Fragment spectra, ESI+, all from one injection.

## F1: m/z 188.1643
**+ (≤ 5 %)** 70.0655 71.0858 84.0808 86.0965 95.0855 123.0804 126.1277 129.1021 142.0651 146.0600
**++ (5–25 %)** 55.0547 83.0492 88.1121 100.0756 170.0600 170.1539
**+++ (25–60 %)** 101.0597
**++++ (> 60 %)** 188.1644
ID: Peaks explained: 170.1539 C10H20NO+, 101.0597 C5H9O2+, 100.0756 C5H10NO+, 88.1121 C5H14N+, 83.0492 C5H7O+, 55.0547 C4H7+. Likely formula C10H21NO2 ([M+H]+, ion C10H22NO2+). Confidence 0.98. RT 1.4 min.

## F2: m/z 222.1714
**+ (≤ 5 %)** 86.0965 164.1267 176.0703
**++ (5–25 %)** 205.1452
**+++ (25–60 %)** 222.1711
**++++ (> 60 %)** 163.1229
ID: Assigned ions: 205.1452 C11H17N4+, 163.1229 C10H15N2+. Likely formula C11H19N5 ([M+H]+, ion C11H20N5+). Confidence 0.97. RT 1.6 min.

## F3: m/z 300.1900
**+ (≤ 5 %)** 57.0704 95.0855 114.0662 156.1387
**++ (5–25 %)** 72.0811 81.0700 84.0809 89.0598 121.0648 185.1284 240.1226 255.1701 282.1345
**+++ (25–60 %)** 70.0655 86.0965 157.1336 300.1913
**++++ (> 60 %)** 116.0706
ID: Likely formula C14H25N3O4 ([M+H]+, ion C14H26N3O4+). Likely class: Carboxylic acids and derivatives. Confidence 0.95. RT 1.6 min.
Chance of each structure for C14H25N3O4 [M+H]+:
- Ala-Ile-Pro, CCC(C)C(NC(=O)C(C)N)C(=O)N1CCCC1C(=O)O: 0.50
- Ala-Leu-Pro, CC(C)CC(NC(=O)C(C)N)C(=O)N1CCCC1C(=O)O: 0.04
- Leu-Ala-Pro, CC(C)CC(N)C(=O)NC(C)C(=O)N1CCCC1C(=O)O: 0.03
- something else: 0.43

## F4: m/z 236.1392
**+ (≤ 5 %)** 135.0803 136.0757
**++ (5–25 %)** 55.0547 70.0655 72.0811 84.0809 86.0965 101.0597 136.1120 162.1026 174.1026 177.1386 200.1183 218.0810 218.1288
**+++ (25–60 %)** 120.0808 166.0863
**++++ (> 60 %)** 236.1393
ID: Ion formula probably C12H18N3O2+. Confidence 0.80. RT 1.6 min.

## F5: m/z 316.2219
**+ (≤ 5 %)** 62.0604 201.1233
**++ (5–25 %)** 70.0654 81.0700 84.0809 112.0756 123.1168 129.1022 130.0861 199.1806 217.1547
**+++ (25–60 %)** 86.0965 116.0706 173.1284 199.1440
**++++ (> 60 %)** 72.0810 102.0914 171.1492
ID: Likely formula C15H29N3O4 ([M+H]+, ion C15H30N3O4+). Confidence 0.96. RT 1.7 min.

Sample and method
Organism: Homo sapiens
MS platform: Q Exactive
Sample: method: C18 positive ESI, Q Exactive; clinical group: healthy; extract: ethanol-water (9:1); material: feces
Data set: Amerindians UrbanizationGradient
